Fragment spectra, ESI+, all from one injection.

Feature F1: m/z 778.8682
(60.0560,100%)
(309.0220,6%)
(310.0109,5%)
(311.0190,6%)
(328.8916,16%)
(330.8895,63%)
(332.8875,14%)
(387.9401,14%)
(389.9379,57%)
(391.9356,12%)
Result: Not annotated. Retention time: 2.4 min.

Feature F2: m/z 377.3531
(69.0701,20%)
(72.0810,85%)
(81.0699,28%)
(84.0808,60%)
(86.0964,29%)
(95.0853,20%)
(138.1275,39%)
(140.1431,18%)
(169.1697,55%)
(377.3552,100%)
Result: No confident match or formula. Retention time: 4.4 min.

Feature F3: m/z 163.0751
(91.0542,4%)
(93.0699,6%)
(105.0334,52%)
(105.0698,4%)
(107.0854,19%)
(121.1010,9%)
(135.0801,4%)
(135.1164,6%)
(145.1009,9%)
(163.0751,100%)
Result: Ion formula C10H11O2+; adduct and structure open. Estimated probability 1.00. Retention time: 4.4 min.
Fragment ions: 91.0542: C7H7+ | 93.0699: C7H9+ | 105.0334: C7H5O+ | 105.0698: C8H9+ | 107.0854: C8H11+ | 135.0801: C9H11O+ | 163.0751: C10H11O2+ precursor

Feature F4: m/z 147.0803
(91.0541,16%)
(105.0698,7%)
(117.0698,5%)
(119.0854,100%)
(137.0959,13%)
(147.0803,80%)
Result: Ion formula C10H11O+; adduct and structure open. Likely class: Benzene and substituted derivatives. Estimated probability 1.00. Retention time: 4.1 min.
Fragment ions: 91.0541: C7H7+ | 105.0698: C8H9+ | 117.0698: C9H9+ | 119.0854: C9H11+ | 147.0803: C10H11O+ precursor

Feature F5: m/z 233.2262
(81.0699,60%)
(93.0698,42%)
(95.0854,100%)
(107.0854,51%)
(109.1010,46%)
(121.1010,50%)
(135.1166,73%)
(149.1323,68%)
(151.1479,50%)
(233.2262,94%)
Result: Ion formula C17H29+; adduct and structure open. Estimated probability 0.99. Retention time: 4.7 min.
Fragment ions: 81.0699: C6H9+ | 93.0698: C7H9+ | 95.0854: C7H11+ | 107.0854: C8H11+ | 109.1010: C8H13+ | 121.1010: C9H13+ | 135.1166: C10H15+ | 149.1323: C11H17+ | 151.1479: C11H19+ | 233.2262: C17H29+ precursor

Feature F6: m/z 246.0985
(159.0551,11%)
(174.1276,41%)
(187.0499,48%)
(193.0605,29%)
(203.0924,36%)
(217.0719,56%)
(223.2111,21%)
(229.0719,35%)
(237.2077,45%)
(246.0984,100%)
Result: Likely formula C11H11N5O2 ([M+H]+, ion C11H12N5O2+). Estimated probability 0.96. Retention time: 3.9 min.
Structure candidates for C11H11N5O2 [M+H]+, most likely first: N=C1NC(=O)C(=C2CCNC(=O)c3[nH]ccc32)N1, p=0.23 | NC1=NC(=C2CNC(=O)c3[nH]ccc3C2)C(=O)N1, p=0.04 | other, p=0.73
Fragment ions: 159.0551: C9H7N2O+ | 187.0499: C10H7N2O2+ | 203.0924: C10H11N4O+ | 217.0719: C10H9N4O2+ | 229.0719: C11H9N4O2+ | 246.0984: C11H12N5O2+ precursor

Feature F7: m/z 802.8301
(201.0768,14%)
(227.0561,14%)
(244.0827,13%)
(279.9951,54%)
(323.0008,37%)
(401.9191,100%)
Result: No annotation. Retention time: 2.5 min.

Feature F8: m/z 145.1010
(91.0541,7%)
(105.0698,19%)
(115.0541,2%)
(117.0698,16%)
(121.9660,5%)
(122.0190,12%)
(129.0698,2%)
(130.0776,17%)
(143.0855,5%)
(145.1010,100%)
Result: Ion formula C11H13+; adduct and structure open. Possibly formed in the source. Estimated probability 1.00. Retention time: 4.4 min.
Fragment ions: 91.0541: C7H7+ | 105.0698: C8H9+ | 115.0541: C9H7+ | 117.0698: C9H9+ | 129.0698: C10H9+ | 130.0776: C10H10+• | 145.1010: C11H13+ precursor

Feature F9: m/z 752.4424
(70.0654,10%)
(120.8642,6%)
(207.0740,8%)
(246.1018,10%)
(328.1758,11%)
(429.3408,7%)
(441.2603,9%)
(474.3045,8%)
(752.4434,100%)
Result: Unassigned. Retention time: 4.2 min.

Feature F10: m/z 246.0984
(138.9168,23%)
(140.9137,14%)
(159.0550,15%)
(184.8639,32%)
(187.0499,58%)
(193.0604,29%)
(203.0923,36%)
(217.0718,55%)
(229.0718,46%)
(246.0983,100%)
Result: Ion formula C11H12N5O2+; adduct and structure open. Estimated probability 1.00. Retention time: 2.7 min.
Fragment ions: 159.0550: C9H7N2O+ | 187.0499: C10H7N2O2+ | 203.0923: C10H11N4O+ | 217.0718: C10H9N4O2+ | 229.0718: C11H9N4O2+ | 246.0983: C11H12N5O2+ precursor

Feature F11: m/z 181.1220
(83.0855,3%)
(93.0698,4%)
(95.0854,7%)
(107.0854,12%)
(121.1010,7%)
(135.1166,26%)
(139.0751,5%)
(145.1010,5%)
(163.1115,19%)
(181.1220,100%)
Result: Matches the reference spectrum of Dihydroactinidiolide. Formula C11H16O2, ion [M+H]+, structure C1(C)(C)CCCC2(C)OC(=O)C=C12. Class: Organoheterocyclic compounds / Benzofurans. Retention time: 4.5 min.
Fragment ions: 83.0855: C6H11+ | 93.0698: C7H9+ | 95.0854: C7H11+ | 107.0854: C8H11+ | 121.1010: C9H13+ | 135.1166: C10H15+ | 139.0751: C8H11O2+ | 145.1010: C11H13+ | 163.1115: C11H15O+ | 181.1220: C11H17O2+ precursor

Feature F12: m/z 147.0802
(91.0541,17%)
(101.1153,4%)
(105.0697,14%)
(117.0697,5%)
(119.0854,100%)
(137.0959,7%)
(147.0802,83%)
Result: Ion formula C10H11O+; adduct and structure open. Estimated probability 1.00. Retention time: 4.5 min.
Fragment ions: 91.0541: C7H7+ | 105.0697: C8H9+ | 117.0697: C9H9+ | 119.0854: C9H11+ | 147.0802: C10H11O+ precursor

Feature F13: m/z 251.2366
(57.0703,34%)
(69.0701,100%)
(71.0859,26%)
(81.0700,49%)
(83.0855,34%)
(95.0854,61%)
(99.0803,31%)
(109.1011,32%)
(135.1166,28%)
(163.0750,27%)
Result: Ion formula C17H31O+; adduct and structure open. Estimated probability 1.00. Retention time: 4.8 min.
Fragment ions: 57.0703: C4H9+ | 69.0701: C5H9+ | 71.0859: C5H11+ | 81.0700: C6H9+ | 83.0855: C6H11+ | 95.0854: C7H11+ | 99.0803: C6H11O+ | 109.1011: C8H13+ | 135.1166: C10H15+

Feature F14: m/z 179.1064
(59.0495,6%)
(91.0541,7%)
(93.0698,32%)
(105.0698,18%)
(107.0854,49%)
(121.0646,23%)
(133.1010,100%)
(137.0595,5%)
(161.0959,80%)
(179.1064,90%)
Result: Ion formula C11H15O2+; adduct and structure open. Estimated probability 1.00. Retention time: 4.3 min.
Fragment ions: 59.0495: C3H7O+ | 91.0541: C7H7+ | 93.0698: C7H9+ | 105.0698: C8H9+ | 107.0854: C8H11+ | 121.0646: C8H9O+ | 133.1010: C10H13+ | 137.0595: C8H9O2+ | 161.0959: C11H13O+ | 179.1064: C11H15O2+ precursor

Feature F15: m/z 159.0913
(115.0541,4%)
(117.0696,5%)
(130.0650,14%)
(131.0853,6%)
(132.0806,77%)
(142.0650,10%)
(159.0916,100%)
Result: Ion formula C10H11N2+; adduct and structure open. Estimated probability 1.00. Retention time: 4.9 min.
Fragment ions: 115.0541: C9H7+ | 117.0696: C9H9+ | 130.0650: C9H8N+ | 132.0806: C9H10N+ | 142.0650: C10H8N+ | 159.0916: C10H11N2+ precursor

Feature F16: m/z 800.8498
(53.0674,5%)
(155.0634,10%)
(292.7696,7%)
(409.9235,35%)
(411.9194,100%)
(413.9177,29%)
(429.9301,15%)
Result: No confident match or formula. Retention time: 2.5 min.

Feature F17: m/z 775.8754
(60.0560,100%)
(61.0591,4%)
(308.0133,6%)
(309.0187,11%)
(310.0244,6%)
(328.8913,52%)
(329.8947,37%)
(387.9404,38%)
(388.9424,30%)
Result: No confident match or formula. Retention time: 1.7 min.

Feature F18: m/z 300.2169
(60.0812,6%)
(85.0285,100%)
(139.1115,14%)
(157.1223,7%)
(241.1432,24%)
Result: CAR 9:1, C16H29NO4, [M+H]+; acylcarnitine by its class-specific fragments. Double-bond position and branching are not determined. Retention time: 3.9 min.
Fragment ions: 60.0812: C3H10N+ | 85.0285: C4H5O2+ | 139.1115: C9H15O+ | 157.1223: C9H17O2+ | 241.1432: C13H21O4+

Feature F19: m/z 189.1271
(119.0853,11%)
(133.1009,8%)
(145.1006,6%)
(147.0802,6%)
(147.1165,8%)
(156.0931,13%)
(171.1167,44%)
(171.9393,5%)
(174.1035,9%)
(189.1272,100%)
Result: Ion formula C13H17O+; adduct and structure open. Estimated probability 1.00. Retention time: 4.3 min.
Fragment ions: 119.0853: C9H11+ | 133.1009: C10H13+ | 145.1006: C11H13+ | 147.0802: C10H11O+ | 147.1165: C11H15+ | 156.0931: C12H12+• | 171.1167: C13H15+ | 174.1035: C12H14O+• | 189.1272: C13H17O+ precursor

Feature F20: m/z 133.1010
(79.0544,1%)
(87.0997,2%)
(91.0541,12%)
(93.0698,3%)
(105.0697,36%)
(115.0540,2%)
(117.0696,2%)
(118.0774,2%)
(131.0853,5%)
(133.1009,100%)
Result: Ion formula C10H13+; adduct and structure open. Estimated probability 1.00. Retention time: 4.4 min.
Fragment ions: 79.0544: C6H7+ | 91.0541: C7H7+ | 93.0698: C7H9+ | 105.0697: C8H9+ | 117.0696: C9H9+ | 133.1009: C10H13+ precursor

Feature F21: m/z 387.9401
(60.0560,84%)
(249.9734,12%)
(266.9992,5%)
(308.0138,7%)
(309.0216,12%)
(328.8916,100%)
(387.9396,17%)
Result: Likely formula C11H11Br2N5O ([M+H]+, ion C11H12Br2N5O+). Likely class: Carboxylic acids and derivatives. Estimated probability 0.97. Retention time: 2.4 min.
Structure candidates for C11H11Br2N5O [M+H]+, most likely first: cylindradine A, NC1=NC2c3[nH]c(Br)c(Br)c3C(=O)N3CCCC23N1, p=0.17 | Dibromoisophakellin, N=C1NC2c3c([nH]c(Br)c3Br)C(=O)N3CCCC23N1, p=0.13 | Dibromophakellin - CASMI2016 Category 1 - Challenge 6, NC1=NC2n3c(cc(Br)c3Br)C(=O)N3CCCC23N1, p=0.06 | other, p=0.64
Fragment ions: 249.9734: C10H7BrN2O+• | 308.0138: C11H11BrN5O+ | 309.0216: C11H12BrN5O+• | 328.8916: C10H7Br2N2O+ | 387.9396: C11H12Br2N5O+ precursor

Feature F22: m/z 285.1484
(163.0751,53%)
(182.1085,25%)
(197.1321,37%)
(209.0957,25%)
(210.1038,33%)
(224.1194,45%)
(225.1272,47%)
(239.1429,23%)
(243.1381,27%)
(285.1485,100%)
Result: Ion formula C18H21O3+; adduct and structure open. Estimated probability 0.99. Retention time: 4.5 min.
Fragment ions: 163.0751: C10H11O2+ | 182.1085: C14H14+• | 197.1321: C15H17+ | 209.0957: C15H13O+ | 210.1038: C15H14O+• | 224.1194: C16H16O+• | 225.1272: C16H17O+ | 239.1429: C17H19O+ | 243.1381: C16H19O2+ | 285.1485: C18H21O3+ precursor

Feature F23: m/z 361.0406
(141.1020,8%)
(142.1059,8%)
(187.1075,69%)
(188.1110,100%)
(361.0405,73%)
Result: No annotation. Retention time: 2.8 min.

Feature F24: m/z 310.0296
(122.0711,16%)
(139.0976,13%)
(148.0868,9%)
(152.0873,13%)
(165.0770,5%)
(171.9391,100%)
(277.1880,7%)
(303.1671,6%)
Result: Likely formula C11H12BrN5O ([M+H]+, ion C11H13BrN5O+). Estimated probability 0.93. Retention time: 3.0 min.
Structure candidates for C11H12BrN5O [M+H]+, most likely first: Nc1ncc(CC=CNC(=O)c2cc(Br)c[nH]2)[nH]1, p=0.16 | N=c1[nH]cc(C=CCNC(=O)c2ccc(Br)[nH]2)[nH]1, p=0.08 | NC1=NCC(=CC2CN=C(c3cc(Br)c[nH]3)O2)N1, p=0.05 | other, p=0.71
Fragment ions: 122.0711: C6H8N3+ | 139.0976: C6H11N4+ | 148.0868: C8H10N3+ | 165.0770: C7H9N4O+ | 171.9391: C5H3BrNO+

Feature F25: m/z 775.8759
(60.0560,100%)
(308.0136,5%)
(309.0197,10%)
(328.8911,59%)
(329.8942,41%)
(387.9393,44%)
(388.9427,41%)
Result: Unassigned. Retention time: 2.1 min.

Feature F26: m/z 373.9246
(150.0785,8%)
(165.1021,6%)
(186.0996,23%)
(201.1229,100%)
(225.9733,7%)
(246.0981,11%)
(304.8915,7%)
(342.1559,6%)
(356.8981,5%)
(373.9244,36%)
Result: No annotation. Retention time: 2.6 min.

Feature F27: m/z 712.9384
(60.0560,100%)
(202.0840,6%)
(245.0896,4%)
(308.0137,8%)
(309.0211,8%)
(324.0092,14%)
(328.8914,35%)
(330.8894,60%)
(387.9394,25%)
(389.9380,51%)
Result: Unassigned. Retention time: 2.0 min.

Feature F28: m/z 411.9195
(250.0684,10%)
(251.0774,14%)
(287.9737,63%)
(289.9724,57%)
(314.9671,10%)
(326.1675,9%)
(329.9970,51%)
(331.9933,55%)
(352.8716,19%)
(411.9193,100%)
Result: Not annotated. Retention time: 1.7 min.

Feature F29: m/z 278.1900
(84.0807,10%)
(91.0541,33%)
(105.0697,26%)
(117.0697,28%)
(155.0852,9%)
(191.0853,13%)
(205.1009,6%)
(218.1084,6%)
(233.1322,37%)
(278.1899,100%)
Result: Putatively Amitriptyline (C20H23N, [M+H]+): CN(C)CCC=C1c2ccccc2CCc2ccccc21. (Benzenoids > Dibenzocycloheptenes). Retention time: 4.4 min.
Fragment ions: 84.0807: C5H10N+ | 91.0541: C7H7+ benzyl/tropylium | 105.0697: C8H9+ | 117.0697: C9H9+ | 155.0852: C12H11+ | 191.0853: C15H11+ | 205.1009: C16H13+ (*C=C1c2ccccc2CCc2ccccc21) | 218.1084: C17H14+• | 233.1322: C18H17+ | 278.1899: C20H24N+ precursor

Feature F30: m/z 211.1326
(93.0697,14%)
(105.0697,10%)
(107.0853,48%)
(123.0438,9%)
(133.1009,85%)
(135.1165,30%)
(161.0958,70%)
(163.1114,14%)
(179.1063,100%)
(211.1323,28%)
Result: Ion formula C12H19O3+; adduct and structure open. Estimated probability 1.00. Retention time: 4.4 min.
Fragment ions: 93.0697: C7H9+ | 105.0697: C8H9+ | 107.0853: C8H11+ | 123.0438: C7H7O2+ | 133.1009: C10H13+ | 135.1165: C10H15+ | 161.0958: C11H13O+ | 163.1114: C11H15O+ | 179.1063: C11H15O2+ | 211.1323: C12H19O3+ precursor

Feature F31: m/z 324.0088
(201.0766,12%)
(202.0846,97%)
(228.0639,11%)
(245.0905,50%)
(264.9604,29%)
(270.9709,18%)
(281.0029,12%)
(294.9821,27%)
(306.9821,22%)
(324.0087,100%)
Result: Likely formula C11H10BrN5O2 ([M+H]+, ion C11H11BrN5O2+). Likely class: Pyrroloazepines. Estimated probability 0.99. Retention time: 1.7 min.
Structure candidates for C11H10BrN5O2 [M+H]+, most likely first: 10Z-Hymenialdisine, NC1=NC(=O)C(=C2CCNC(=O)c3[nH]c(Br)cc32)N1, p=0.30 | Nc1nc(O)c(C2=CCNC(=O)c3[nH]cc(Br)c32)[nH]1, p=0.19 | other, p=0.51
Fragment ions: 201.0766: C10H9N4O+ | 202.0846: C10H10N4O+• | 228.0639: C11H8N4O2+• | 245.0905: C11H11N5O2+• | 264.9604: C10H6BrN2O2+ | 281.0029: C10H10BrN4O+ | 294.9821: C10H8BrN4O2+ | 306.9821: C11H8BrN4O2+ | 324.0087: C11H11BrN5O2+ precursor

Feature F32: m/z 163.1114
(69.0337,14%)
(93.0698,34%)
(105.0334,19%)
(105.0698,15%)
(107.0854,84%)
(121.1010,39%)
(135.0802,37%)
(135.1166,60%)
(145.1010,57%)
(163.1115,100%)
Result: Ion formula C11H15O+; adduct and structure open. Estimated probability 1.00. Retention time: 4.4 min.
Fragment ions: 69.0337: C4H5O+ | 93.0698: C7H9+ | 105.0334: C7H5O+ | 105.0698: C8H9+ | 107.0854: C8H11+ | 121.1010: C9H13+ | 135.0802: C9H11O+ | 135.1166: C10H15+ | 145.1010: C11H13+ | 163.1115: C11H15O+ precursor

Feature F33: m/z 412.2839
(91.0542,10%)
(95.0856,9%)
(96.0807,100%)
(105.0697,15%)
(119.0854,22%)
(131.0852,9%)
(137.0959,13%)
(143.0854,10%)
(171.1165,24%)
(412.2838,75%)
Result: Ion formula C26H38NO3+; adduct and structure open. Estimated probability 1.00. Retention time: 4.8 min.
Fragment ions: 91.0542: C7H7+ | 95.0856: C7H11+ | 96.0807: C6H10N+ | 105.0697: C8H9+ | 119.0854: C9H11+ | 131.0852: C10H11+ | 137.0959: C9H13O+ | 143.0854: C11H11+ | 171.1165: C13H15+ | 412.2838: C26H38NO3+ precursor

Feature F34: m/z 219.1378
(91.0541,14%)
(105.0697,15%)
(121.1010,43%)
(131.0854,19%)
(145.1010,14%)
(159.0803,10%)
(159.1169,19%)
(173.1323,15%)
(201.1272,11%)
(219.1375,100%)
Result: Ion formula C14H19O2+; adduct and structure open. Estimated probability 0.99. Retention time: 5.0 min.
Fragment ions: 91.0541: C7H7+ | 105.0697: C8H9+ | 121.1010: C9H13+ | 131.0854: C10H11+ | 145.1010: C11H13+ | 159.0803: C11H11O+ | 159.1169: C12H15+ | 173.1323: C13H17+ | 201.1272: C14H17O+ | 219.1375: C14H19O2+ precursor

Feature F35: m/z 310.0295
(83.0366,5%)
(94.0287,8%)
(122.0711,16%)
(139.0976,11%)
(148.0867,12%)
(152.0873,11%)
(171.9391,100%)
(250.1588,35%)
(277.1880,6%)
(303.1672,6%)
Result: Likely formula C11H12BrN5O ([M+H]+, ion C11H13BrN5O+). Estimated probability 0.92. Retention time: 3.8 min.
Structure candidates for C11H12BrN5O [M+H]+, most likely first: Nc1ncc(CC=CNC(=O)c2cc(Br)c[nH]2)[nH]1, p=0.16 | N=c1[nH]cc(C=CCNC(=O)c2ccc(Br)[nH]2)[nH]1, p=0.08 | NC1=NCC(=CC2CN=C(c3cc(Br)c[nH]3)O2)N1, p=0.05 | other, p=0.71
Fragment ions: 94.0287: C5H4NO+ | 122.0711: C6H8N3+ | 139.0976: C6H11N4+ | 148.0867: C8H10N3+ | 171.9391: C5H3BrNO+

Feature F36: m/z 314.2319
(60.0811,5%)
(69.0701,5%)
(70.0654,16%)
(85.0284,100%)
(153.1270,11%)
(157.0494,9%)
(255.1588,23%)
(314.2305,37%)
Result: Fragments are those of a acylcarnitine. Mass fits CAR 10:1, C17H31NO4, as [M+H]+. Double-bond position and branching are not determined. Retention time: 4.3 min.
Fragment ions: 60.0811: C3H10N+ | 69.0701: C5H9+ | 70.0654: C4H8N+ | 85.0284: C4H5O2+ | 153.1270: C10H17O+ | 157.0494: C7H9O4+ | 255.1588: C14H23O4+ | 314.2305: C17H32NO4+ precursor

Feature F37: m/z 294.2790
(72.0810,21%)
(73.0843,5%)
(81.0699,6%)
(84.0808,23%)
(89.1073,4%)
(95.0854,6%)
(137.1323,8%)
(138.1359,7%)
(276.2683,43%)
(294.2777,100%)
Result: Likely formula C19H35NO ([M+H]+, ion C19H36NO+). Estimated probability 0.86. Retention time: 4.0 min.
Structure candidates for C19H35NO [M+H]+, most likely first: hydroxy perhexiline, OC1CCC(C(CC2CCCCN2)C2CCCCC2)CC1, p=0.38 | 2-(2,2-dicyclohexylethyl)piperidin-4-ol, OC1CCNC(CC(C2CCCCC2)C2CCCCC2)C1, p=0.05 | other, p=0.57
Fragment ions: 72.0810: C4H10N+ | 81.0699: C6H9+ | 84.0808: C5H10N+ | 95.0854: C7H11+ | 137.1323: C10H17+ | 276.2683: C19H34N+ | 294.2777: C19H36NO+ precursor

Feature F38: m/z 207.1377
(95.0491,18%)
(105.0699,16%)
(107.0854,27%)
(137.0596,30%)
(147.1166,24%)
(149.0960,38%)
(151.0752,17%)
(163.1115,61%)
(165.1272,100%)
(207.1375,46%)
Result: Ion formula C13H19O2+; adduct and structure open. Estimated probability 1.00. Retention time: 4.5 min.
Structure candidates for C13H18O2 [M+H]+, most likely first: 4-Oxo-b-ionone, CC(=O)C=CC1=C(C)C(=O)CCC1(C)C, p=0.11 | 3,5,5-trimethyl-4-[(E)-3-oxobut-1-enyl]cyclohex-2-en-1-one, CC(=O)C=CC1C(C)=CC(=O)CC1(C)C, p=0.06 | other, p=0.83
Fragment ions: 95.0491: C6H7O+ | 105.0699: C8H9+ | 107.0854: C8H11+ | 137.0596: C8H9O2+ | 147.1166: C11H15+ | 149.0960: C10H13O+ | 151.0752: C9H11O2+ | 163.1115: C11H15O+ | 165.1272: C11H17O+ | 207.1375: C13H19O2+ precursor

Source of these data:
Source given for the study: environmental samples
Mass spectrometer: Q Exactive
Study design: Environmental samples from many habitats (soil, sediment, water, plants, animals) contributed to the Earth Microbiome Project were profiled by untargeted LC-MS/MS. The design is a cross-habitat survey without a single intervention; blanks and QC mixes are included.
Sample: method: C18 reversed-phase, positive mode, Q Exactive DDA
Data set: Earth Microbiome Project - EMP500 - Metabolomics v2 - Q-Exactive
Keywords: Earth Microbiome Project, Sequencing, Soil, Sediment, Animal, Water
